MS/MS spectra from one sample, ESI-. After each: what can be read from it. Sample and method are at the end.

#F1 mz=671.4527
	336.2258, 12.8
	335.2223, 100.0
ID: Composition C40H63O8-; not identified further. Collision energy 10.
Fragment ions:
  m/z 335.2223 C20H31O4-

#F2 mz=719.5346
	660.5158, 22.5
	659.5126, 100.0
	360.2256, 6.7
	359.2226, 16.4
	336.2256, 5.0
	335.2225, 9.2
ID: [M+HCOO]- of SM 32:1;O2, C37H75N2O6P (rule-based lipid annotation). Collision energy 20.
Fragment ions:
  m/z 335.2225 C20H31O4-
  m/z 359.2226 C22H31O4-
  m/z 659.5126 C36H72N2O6P- (loss of C2H4O2)

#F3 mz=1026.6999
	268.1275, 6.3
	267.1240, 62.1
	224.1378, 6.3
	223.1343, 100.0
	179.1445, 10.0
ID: Not annotated. Collision energy 30.

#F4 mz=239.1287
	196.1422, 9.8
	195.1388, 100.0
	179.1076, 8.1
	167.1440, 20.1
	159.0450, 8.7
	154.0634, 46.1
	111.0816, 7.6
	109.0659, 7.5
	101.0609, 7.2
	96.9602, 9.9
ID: Likely formula C13H20O4 ([M-H]-, ion C13H19O4-). Collision energy 30.
Fragment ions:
  m/z 101.0609 C5H9O2- (loss of C8H10O2)
  m/z 109.0659 C7H9O- (loss of C6H10O3)
  m/z 111.0816 C7H11O- (loss of C6H8O3)
  m/z 154.0634 C8H10O3-•
  m/z 159.0450 C10H7O2- (loss of C3H12O2)
  m/z 167.1440 C11H19O- (loss of C2O3)
  m/z 179.1076 C11H15O2- (loss of C2H4O2)
  m/z 195.1388 C12H19O2- (loss of CO2)
Structure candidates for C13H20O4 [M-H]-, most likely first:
  7% CC(C)CC(=O)C1=C(O)C(CC(C)C)OC1=O
  7% CC(C)(C)C(=O)C1(O)OC(=O)C=C1C(C)(C)C (in silico)
  86% not listed

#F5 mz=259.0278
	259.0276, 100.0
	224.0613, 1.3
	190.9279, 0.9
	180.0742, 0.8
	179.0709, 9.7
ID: Likely formula C10H12O6S ([M-H]-, ion C10H11O6S-). Collision energy 10.
Fragment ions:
  m/z 179.0709 C10H11O3- (loss of SO3)
  m/z 259.0276 C10H11O6S- (precursor)
Structure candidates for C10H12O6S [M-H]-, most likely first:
  5% propyl 4-hydroxybenzoate sulfate, CCCOC(=O)c1ccc(OS(=O)(=O)O)cc1
  4% O=C(O)CCCc1ccc(OS(=O)(=O)O)cc1 (in silico)
  3% COC(=O)CCc1ccc(OS(=O)(=O)O)cc1 (in silico)
  88% not listed

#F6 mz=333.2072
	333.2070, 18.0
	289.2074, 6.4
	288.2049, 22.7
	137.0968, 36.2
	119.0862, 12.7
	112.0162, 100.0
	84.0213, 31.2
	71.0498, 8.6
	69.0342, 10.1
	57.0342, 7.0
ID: Composition C20H29O4-; not identified further. Collision energy 50.
Fragment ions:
  m/z 57.0342 C3H5O-
  m/z 69.0342 C4H5O-
  m/z 71.0498 C4H7O-
  m/z 112.0162 C5H4O3-•
  m/z 119.0862 C9H11-
  m/z 137.0968 C9H13O- (loss of C11H16O3)
  m/z 333.2070 C20H29O4- (precursor)

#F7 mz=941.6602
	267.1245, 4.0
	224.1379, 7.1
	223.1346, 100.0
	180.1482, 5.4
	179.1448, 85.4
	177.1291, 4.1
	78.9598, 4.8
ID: No annotation. Collision energy 50.

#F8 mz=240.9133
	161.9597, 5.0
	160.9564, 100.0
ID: Likely formula C6H4Cl2O4S ([M-H]-, ion C6H3Cl2O4S-). Collision energy 30.
Fragment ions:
  m/z 160.9564 C6H3Cl2O- (loss of SO3)

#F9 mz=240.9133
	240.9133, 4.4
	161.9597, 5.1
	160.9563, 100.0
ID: Likely formula C6H4Cl2O4S ([M-H]-, ion C6H3Cl2O4S-). Collision energy 25.
Fragment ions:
  m/z 160.9563 C6H3Cl2O- (loss of SO3)
  m/z 240.9133 C6H3Cl2O4S- (precursor)

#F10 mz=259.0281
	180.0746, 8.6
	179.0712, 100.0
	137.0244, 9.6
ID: Likely formula C10H12O6S ([M-H]-, ion C10H11O6S-). Collision energy 30.
Fragment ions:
  m/z 137.0244 C7H5O3- (loss of C3H6O3S)
  m/z 179.0712 C10H11O3- (loss of SO3)
Structure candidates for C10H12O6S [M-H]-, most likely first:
  13% propyl 4-hydroxybenzoate sulfate, CCCOC(=O)c1ccc(OS(=O)(=O)O)cc1
  87% not listed

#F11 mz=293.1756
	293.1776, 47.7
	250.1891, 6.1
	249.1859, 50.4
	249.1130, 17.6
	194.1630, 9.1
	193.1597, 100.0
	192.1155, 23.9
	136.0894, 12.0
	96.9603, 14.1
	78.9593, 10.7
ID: Likely formula C17H26O4 ([M-H]-, ion C17H25O4-). Collision energy 30.
Fragment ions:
  m/z 136.0894 C9H12O-•
  m/z 192.1155 C12H16O2-•
  m/z 193.1597 C13H21O- (loss of C4H4O3)
  m/z 249.1130 C14H17O4- (loss of C3H8)
  m/z 249.1859 C16H25O2- (loss of CO2)
  m/z 293.1776 C17H25O4- (precursor)

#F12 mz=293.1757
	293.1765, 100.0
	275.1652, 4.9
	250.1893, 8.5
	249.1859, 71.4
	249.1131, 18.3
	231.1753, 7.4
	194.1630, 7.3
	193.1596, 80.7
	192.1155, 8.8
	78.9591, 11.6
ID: Likely formula C17H26O4 ([M-H]-, ion C17H25O4-). Collision energy 25.
Fragment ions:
  m/z 192.1155 C12H16O2-•
  m/z 193.1596 C13H21O- (loss of C4H4O3)
  m/z 231.1753 C16H23O- (loss of CH2O3)
  m/z 249.1131 C14H17O4- (loss of C3H8)
  m/z 249.1859 C16H25O2- (loss of CO2)
  m/z 275.1652 C17H23O3- (loss of H2O)
  m/z 293.1765 C17H25O4- (precursor)

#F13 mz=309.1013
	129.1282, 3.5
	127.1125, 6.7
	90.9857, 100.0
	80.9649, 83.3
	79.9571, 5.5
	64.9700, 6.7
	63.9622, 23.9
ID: Likely formula C12H22O7S ([M-H]-, ion C12H21O7S-). Likely class: Fatty Acyls. Collision energy 50.
Fragment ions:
  m/z 64.9700 HO2S-
  m/z 80.9649 HO3S-
  m/z 90.9857 C2H3O2S-
  m/z 127.1125 C8H15O- (loss of C4H6O6S)
Structure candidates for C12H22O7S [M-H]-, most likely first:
  16% 4-(2-ethylhexoxy)-4-oxo-2-sulfobutanoic acid, CCCCC(CC)COC(=O)CC(C(=O)O)S(=O)(=O)O
  12% 4-(2-ethylhexoxy)-4-oxo-3-sulfobutanoic acid, CCCCC(CC)COC(=O)C(CC(=O)O)S(=O)(=O)O
  8% 4-octoxy-4-oxo-3-sulfobutanoic acid, CCCCCCCCOC(=O)C(CC(=O)O)S(=O)(=O)O
  5% 4-octan-2-yloxy-4-oxo-3-sulfobutanoic acid, CCCCCCC(C)OC(=O)C(CC(=O)O)S(=O)(=O)O
  59% not listed

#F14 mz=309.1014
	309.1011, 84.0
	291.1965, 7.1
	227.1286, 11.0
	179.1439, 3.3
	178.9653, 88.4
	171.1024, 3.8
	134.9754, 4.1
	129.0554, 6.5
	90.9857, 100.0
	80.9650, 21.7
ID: Likely formula C12H22O7S ([M-H]-, ion C12H21O7S-). Likely class: Fatty Acyls. Collision energy 20.
Fragment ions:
  m/z 80.9650 HO3S-
  m/z 90.9857 C2H3O2S-
  m/z 129.0554 C6H9O3- (loss of C6H12O4S)
  m/z 134.9754 C3H3O4S- (loss of C9H18O3)
  m/z 178.9653 C4H3O6S- (loss of C8H18O)
  m/z 227.1286 C12H19O4- (loss of H2O3S)
  m/z 309.1011 C12H21O7S- (precursor)
Structure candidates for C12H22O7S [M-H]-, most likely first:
  16% 4-(2-ethylhexoxy)-4-oxo-2-sulfobutanoic acid, CCCCC(CC)COC(=O)CC(C(=O)O)S(=O)(=O)O
  12% 4-(2-ethylhexoxy)-4-oxo-3-sulfobutanoic acid, CCCCC(CC)COC(=O)C(CC(=O)O)S(=O)(=O)O
  8% 4-octoxy-4-oxo-3-sulfobutanoic acid, CCCCCCCCOC(=O)C(CC(=O)O)S(=O)(=O)O
  5% 4-octan-2-yloxy-4-oxo-3-sulfobutanoic acid, CCCCCCC(C)OC(=O)C(CC(=O)O)S(=O)(=O)O
  59% not listed

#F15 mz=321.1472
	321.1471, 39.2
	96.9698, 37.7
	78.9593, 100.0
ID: Likely formula C14H27O6P ([M-H]-, ion C14H26O6P-). Collision energy 20.
Fragment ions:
  m/z 78.9593 O3P-
  m/z 96.9698 H2O4P-
  m/z 321.1471 C14H26O6P- (precursor)

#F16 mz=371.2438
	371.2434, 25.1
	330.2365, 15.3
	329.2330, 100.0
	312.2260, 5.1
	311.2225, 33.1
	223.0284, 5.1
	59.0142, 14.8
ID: Composition C20H35O6-; not identified further. Collision energy 25.
Fragment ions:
  m/z 59.0142 C2H3O2-
  m/z 311.2225 C18H31O4- (loss of C2H4O2)
  m/z 329.2330 C18H33O5- (loss of C2H2O)
  m/z 371.2434 C20H35O6- (precursor)

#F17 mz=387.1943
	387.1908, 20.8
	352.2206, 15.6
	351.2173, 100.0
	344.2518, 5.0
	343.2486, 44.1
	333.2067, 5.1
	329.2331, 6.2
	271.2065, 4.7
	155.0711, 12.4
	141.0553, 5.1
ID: Composition C20H32ClO5-; not identified further. Collision energy 20.
Fragment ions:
  m/z 141.0553 C7H9O3-
  m/z 155.0711 C8H11O3-
  m/z 271.2065 C19H27O- (loss of CH5ClO4)
  m/z 333.2067 C20H29O4- (loss of H3ClO)
  m/z 351.2173 C20H31O5- (loss of HCl)
  m/z 387.1908 C20H32ClO5- (precursor)

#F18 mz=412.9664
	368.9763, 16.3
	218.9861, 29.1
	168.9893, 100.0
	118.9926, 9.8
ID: Level 2: Perfluorooctanoic acid | C8HF15O2 | [M-H]- | O=C(O)C(F)(F)C(F)(F)C(F)(F)C(F)(F)C(F)(F)C(F)(F)C(F)(F)F. Collision energy 25.

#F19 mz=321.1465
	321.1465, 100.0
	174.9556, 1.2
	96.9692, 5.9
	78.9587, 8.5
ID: Likely formula C14H27O6P ([M-H]-, ion C14H26O6P-). Collision energy 10.
Fragment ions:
  m/z 78.9587 O3P-
  m/z 96.9692 H2O4P-
  m/z 321.1465 C14H26O6P- (precursor)

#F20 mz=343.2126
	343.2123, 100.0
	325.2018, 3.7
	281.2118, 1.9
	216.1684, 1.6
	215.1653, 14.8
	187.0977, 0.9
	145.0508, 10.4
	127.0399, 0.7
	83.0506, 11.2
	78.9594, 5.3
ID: Likely formula C18H32O6 ([M-H]-, ion C18H31O6-). Collision energy 20.
Fragment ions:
  m/z 83.0506 C5H7O-
  m/z 127.0399 C6H7O3-
  m/z 145.0508 C6H9O4- (loss of C12H22O2)
  m/z 187.0977 C9H15O4- (loss of C9H16O2)
  m/z 215.1653 C12H23O3- (loss of C6H8O3)
  m/z 281.2118 C17H29O3- (loss of CH2O3)
  m/z 325.2018 C18H29O5- (loss of H2O)
  m/z 343.2123 C18H31O6- (precursor)

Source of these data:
Organism listed for the study: Homo sapiens
Project: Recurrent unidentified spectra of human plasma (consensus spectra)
